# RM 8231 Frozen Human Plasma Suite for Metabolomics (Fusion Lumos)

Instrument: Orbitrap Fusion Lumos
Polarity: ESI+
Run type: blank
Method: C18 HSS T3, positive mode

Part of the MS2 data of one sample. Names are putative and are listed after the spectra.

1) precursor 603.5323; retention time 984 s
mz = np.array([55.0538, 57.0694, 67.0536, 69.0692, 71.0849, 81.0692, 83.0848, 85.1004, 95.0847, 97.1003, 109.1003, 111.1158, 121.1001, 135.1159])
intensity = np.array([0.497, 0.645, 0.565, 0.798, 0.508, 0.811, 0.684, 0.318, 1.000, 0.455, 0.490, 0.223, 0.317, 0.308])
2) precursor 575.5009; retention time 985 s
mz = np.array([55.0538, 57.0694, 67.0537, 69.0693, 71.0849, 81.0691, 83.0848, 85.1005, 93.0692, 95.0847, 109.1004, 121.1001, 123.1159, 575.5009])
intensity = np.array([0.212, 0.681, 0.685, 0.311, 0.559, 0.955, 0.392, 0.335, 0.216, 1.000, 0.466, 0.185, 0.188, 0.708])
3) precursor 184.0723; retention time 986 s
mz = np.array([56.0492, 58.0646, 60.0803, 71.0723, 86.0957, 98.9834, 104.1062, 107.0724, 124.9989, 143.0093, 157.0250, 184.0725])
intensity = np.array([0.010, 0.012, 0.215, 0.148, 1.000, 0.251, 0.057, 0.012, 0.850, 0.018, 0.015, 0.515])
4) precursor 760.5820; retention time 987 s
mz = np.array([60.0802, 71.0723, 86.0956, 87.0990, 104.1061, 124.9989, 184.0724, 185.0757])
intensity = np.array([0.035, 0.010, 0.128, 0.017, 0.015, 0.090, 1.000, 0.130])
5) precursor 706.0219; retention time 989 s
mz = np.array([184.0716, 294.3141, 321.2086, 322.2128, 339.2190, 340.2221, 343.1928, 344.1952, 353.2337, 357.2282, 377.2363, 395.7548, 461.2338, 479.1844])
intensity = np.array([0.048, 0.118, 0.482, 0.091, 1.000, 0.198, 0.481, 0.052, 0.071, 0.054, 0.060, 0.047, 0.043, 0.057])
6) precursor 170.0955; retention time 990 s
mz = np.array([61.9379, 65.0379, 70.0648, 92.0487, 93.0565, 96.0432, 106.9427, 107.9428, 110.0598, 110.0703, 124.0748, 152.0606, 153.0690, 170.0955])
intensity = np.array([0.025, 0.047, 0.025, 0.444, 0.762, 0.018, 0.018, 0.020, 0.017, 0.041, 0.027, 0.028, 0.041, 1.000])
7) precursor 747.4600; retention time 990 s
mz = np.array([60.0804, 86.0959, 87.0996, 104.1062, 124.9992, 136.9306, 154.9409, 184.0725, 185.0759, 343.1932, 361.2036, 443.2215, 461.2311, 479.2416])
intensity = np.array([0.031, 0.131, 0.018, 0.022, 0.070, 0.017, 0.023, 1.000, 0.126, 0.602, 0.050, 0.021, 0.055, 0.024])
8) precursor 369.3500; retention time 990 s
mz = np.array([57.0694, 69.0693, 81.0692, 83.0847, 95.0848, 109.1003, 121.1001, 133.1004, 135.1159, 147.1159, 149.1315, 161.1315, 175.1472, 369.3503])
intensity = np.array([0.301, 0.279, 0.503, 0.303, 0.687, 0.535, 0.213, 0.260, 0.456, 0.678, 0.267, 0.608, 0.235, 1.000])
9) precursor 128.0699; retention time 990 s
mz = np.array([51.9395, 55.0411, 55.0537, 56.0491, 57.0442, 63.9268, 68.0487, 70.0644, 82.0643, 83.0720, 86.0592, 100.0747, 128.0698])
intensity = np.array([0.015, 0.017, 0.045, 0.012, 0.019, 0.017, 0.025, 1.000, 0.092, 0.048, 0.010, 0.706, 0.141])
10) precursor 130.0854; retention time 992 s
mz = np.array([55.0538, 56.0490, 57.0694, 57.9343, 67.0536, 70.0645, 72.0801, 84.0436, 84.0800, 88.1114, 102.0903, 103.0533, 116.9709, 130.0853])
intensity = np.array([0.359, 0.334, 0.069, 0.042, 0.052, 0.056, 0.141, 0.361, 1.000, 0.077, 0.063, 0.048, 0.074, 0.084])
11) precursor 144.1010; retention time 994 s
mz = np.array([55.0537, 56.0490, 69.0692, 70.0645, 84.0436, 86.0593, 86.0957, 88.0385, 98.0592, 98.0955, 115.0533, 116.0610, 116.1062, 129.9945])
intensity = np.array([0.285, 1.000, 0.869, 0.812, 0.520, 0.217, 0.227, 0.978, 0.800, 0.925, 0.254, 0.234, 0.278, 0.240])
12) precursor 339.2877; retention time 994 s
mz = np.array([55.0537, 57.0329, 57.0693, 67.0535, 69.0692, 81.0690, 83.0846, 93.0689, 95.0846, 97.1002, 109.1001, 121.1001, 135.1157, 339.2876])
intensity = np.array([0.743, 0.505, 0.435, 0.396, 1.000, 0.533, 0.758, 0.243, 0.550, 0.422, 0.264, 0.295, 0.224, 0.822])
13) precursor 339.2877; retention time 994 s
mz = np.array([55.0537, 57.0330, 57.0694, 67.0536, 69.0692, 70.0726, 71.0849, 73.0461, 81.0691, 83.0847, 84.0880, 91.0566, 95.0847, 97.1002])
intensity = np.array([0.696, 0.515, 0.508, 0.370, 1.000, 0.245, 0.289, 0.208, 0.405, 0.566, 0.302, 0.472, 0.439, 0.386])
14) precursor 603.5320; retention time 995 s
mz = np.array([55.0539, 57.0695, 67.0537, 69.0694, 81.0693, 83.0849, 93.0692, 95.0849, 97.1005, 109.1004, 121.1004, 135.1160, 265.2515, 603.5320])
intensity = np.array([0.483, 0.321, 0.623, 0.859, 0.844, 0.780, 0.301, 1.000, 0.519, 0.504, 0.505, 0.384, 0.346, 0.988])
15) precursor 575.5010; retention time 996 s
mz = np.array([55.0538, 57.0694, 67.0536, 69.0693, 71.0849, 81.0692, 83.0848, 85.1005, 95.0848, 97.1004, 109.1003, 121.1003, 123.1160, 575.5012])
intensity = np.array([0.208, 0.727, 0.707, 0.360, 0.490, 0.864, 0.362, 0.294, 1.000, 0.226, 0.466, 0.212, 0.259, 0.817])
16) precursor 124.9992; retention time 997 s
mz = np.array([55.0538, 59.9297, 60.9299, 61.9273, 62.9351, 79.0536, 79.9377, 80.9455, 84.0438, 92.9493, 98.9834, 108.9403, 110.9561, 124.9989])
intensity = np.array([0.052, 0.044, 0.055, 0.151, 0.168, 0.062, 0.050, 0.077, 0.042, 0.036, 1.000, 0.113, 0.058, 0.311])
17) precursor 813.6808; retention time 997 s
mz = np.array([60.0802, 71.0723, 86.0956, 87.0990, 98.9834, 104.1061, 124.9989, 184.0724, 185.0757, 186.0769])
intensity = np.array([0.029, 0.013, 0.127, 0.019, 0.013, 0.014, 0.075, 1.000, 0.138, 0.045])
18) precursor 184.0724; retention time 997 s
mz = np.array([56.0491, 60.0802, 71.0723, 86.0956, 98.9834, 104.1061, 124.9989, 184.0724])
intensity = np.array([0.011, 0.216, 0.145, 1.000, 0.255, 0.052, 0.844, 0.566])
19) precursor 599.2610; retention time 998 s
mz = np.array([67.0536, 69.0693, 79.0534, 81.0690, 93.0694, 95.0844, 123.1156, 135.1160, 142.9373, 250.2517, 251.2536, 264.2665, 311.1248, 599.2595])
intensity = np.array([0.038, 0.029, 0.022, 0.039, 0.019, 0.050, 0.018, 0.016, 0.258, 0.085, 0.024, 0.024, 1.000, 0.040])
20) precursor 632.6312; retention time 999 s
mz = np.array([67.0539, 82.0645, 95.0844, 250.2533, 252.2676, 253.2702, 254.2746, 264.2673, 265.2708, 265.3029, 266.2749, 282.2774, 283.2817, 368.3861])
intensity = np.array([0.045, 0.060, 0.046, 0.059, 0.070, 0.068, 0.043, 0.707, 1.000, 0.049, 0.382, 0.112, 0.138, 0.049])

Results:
1 (603.5323): Ion C39H71O4+, likely [M+H-H2O]+ of C39H72O5; structure open. Class: Glycerolipids.
Peak assignments: m/z 55.0538 C4H7+; m/z 57.0694 C4H9+; m/z 67.0536 C5H7+; m/z 69.0692 C5H9+; m/z 71.0849 C5H11+; m/z 81.0692 C6H9+; m/z 83.0848 C6H11+; m/z 85.1004 C6H13+; m/z 95.0847 C7H11+; m/z 97.1003 C7H13+; m/z 109.1003 C8H13+; m/z 111.1158 C8H15+; m/z 121.1001 C9H13+; m/z 135.1159 C10H15+
2 (575.5009): Ion C37H67O4+, likely [M+H-H2O]+ of C37H68O5; structure open. Class: Glycerolipids.
Peak assignments: m/z 55.0538 C4H7+; m/z 57.0694 C4H9+; m/z 67.0537 C5H7+; m/z 69.0693 C5H9+; m/z 71.0849 C5H11+; m/z 81.0691 C6H9+; m/z 83.0848 C6H11+; m/z 85.1005 C6H13+; m/z 93.0692 C7H9+; m/z 95.0847 C7H11+; m/z 109.1004 C8H13+; m/z 121.1001 C9H13+; m/z 123.1159 C9H15+; m/z 575.5009 precursor
3 (184.0723): The ion is C5H15NO4P+.
Peak assignments: m/z 60.0803 C3H10N+; m/z 86.0957 C5H12N+ loss of H3PO4; m/z 98.9834 H4O4P+ loss of C5H11N; m/z 104.1062 C5H14NO+ loss of HPO3; m/z 124.9989 C2H6O4P+ loss of C3H9N; m/z 184.0725 precursor
4 (760.5820): Fragments are those of a phosphatidylcholine. Mass fits PC 34:1, C42H82NO8P, as [M+H]+.
Peak assignments: m/z 86.0956 C5H12N+; m/z 124.9989 C2H6O4P+; m/z 184.0724 C5H15NO4P+
5 (706.0219): No confident match or formula.
6 (170.0955): The ion is C12H12N+. Class: Benzene and substituted derivatives.
Peak assignments: m/z 65.0379 C5H5+; m/z 92.0487 C6H6N+ loss of C6H6; m/z 93.0565 C6H7N+•; m/z 153.0690 C12H9+ loss of NH3; m/z 170.0955 precursor
7 (747.4600): Unknown.
8 (369.3500): The ion is C27H45+. Class: Steroids and steroid derivatives.
Peak assignments: m/z 57.0694 C4H9+; m/z 69.0693 C5H9+; m/z 81.0692 C6H9+; m/z 83.0847 C6H11+; m/z 95.0848 C7H11+; m/z 109.1003 C8H13+; m/z 121.1001 C9H13+; m/z 133.1004 C10H13+; m/z 135.1159 C10H15+; m/z 147.1159 C11H15+; m/z 149.1315 C11H17+; m/z 161.1315 C12H17+; m/z 175.1472 C13H19+; m/z 369.3503 precursor
9 (128.0699): The ion is C6H10NO2+.
Peak assignments: m/z 55.0537 C4H7+ loss of C2H3NO2; m/z 70.0644 C4H8N+ loss of C2H2O2; m/z 82.0643 C5H8N+ loss of CH2O2; m/z 100.0747 C5H10NO+ loss of CO; m/z 128.0698 precursor
Chance of each structure for C6H9NO2 [M+H]+: 5,6,7,7a-tetrahydro-3H-pyrrolo[1,2-c][1,3]oxazol-1-one, O=C1OCN2CCCC12: 0.21; none of these: 0.79
10 (130.0854): The ion is C6H12NO2+.
Peak assignments: m/z 55.0538 C4H7+ loss of C2H5NO2; m/z 56.0490 C3H6N+ loss of C3H6O2; m/z 57.0694 C4H9+ loss of C2H3NO2; m/z 67.0536 C5H7+ loss of CH5NO2; m/z 70.0645 C4H8N+ loss of C2H4O2; m/z 72.0801 C4H10N+ loss of C2H2O2; m/z 84.0436 C4H6NO+ loss of C2H6O; m/z 84.0800 C5H10N+ loss of CH2O2; m/z 102.0903 C5H12NO+ loss of CO; m/z 130.0853 precursor
11 (144.1010): The ion is C7H14NO2+.
Peak assignments: m/z 55.0537 C4H7+ loss of C3H7NO2; m/z 56.0490 C3H6N+ loss of C4H8O2; m/z 69.0692 C5H9+ loss of C2H5NO2; m/z 70.0645 C4H8N+ loss of C3H6O2; m/z 84.0436 C4H6NO+ loss of C3H8O; m/z 86.0593 C4H8NO+ loss of C3H6O; m/z 86.0957 C5H12N+ loss of C2H2O2; m/z 88.0385 C3H6NO2+ loss of C4H8; m/z 98.0592 C5H8NO+ loss of C2H6O; m/z 98.0955 C6H12N+ loss of CH2O2; m/z 116.1062 C6H14NO+ loss of CO
12 (339.2877): The ion is C21H39O3+. Class: Glycerolipids.
Peak assignments: m/z 55.0537 C4H7+; m/z 57.0329 C3H5O+; m/z 57.0693 C4H9+; m/z 67.0535 C5H7+; m/z 69.0692 C5H9+; m/z 81.0690 C6H9+; m/z 83.0846 C6H11+; m/z 93.0689 C7H9+; m/z 95.0846 C7H11+; m/z 97.1002 C7H13+; m/z 109.1001 C8H13+; m/z 121.1001 C9H13+; m/z 135.1157 C10H15+; m/z 339.2876 precursor
13 (339.2877): The ion is C21H39O3+. Class: Glycerolipids.
Peak assignments: m/z 55.0537 C4H7+; m/z 57.0330 C3H5O+; m/z 57.0694 C4H9+; m/z 67.0536 C5H7+; m/z 69.0692 C5H9+; m/z 71.0849 C5H11+; m/z 81.0691 C6H9+; m/z 83.0847 C6H11+; m/z 95.0847 C7H11+; m/z 97.1002 C7H13+
14 (603.5320): Ion C39H71O4+, likely [M+H-H2O]+ of C39H72O5; structure open. Class: Glycerolipids.
Peak assignments: m/z 55.0539 C4H7+; m/z 57.0695 C4H9+; m/z 67.0537 C5H7+; m/z 69.0694 C5H9+; m/z 81.0693 C6H9+; m/z 83.0849 C6H11+; m/z 93.0692 C7H9+; m/z 95.0849 C7H11+; m/z 97.1005 C7H13+; m/z 109.1004 C8H13+; m/z 121.1004 C9H13+; m/z 135.1160 C10H15+; m/z 265.2515 C18H33O+; m/z 603.5320 precursor
15 (575.5010): Ion C37H67O4+, likely [M+H-H2O]+ of C37H68O5; structure open. Class: Glycerolipids.
Peak assignments: m/z 55.0538 C4H7+; m/z 57.0694 C4H9+; m/z 67.0536 C5H7+; m/z 69.0693 C5H9+; m/z 71.0849 C5H11+; m/z 81.0692 C6H9+; m/z 83.0848 C6H11+; m/z 85.1005 C6H13+; m/z 95.0848 C7H11+; m/z 97.1004 C7H13+; m/z 109.1003 C8H13+; m/z 121.1003 C9H13+; m/z 123.1160 C9H15+; m/z 575.5012 precursor
16 (124.9992): The ion is C2H6O4P+. May be an in-source fragment.
Peak assignments: m/z 98.9834 H4O4P+ loss of C2H2; m/z 124.9989 precursor
17 (813.6808): Fragments are those of a sphingomyelin. Mass fits SM 42:2;O2, C47H93N2O6P, as [M+H]+.
Peak assignments: m/z 86.0956 C5H12N+; m/z 124.9989 C2H6O4P+; m/z 184.0724 C5H15NO4P+
18 (184.0724): The ion is C5H15NO4P+. May be an in-source fragment.
Peak assignments: m/z 60.0802 C3H10N+; m/z 86.0956 C5H12N+ loss of H3PO4; m/z 98.9834 H4O4P+ loss of C5H11N; m/z 104.1061 C5H14NO+ loss of HPO3; m/z 124.9989 C2H6O4P+ loss of C3H9N; m/z 184.0724 precursor
19 (599.2610): Unassigned.
20 (632.6312): Lipid: Cer 18:1;O2/24:0 (C42H83NO3, [M+H-H2O]+).
Peak assignments: m/z 67.0539 C5H7+; m/z 82.0645 C5H8N+; m/z 95.0844 C7H11+; m/z 252.2676 C17H34N+; m/z 264.2673 C18H34N+; m/z 282.2774 C18H36NO+; m/z 368.3861 C24H50NO+
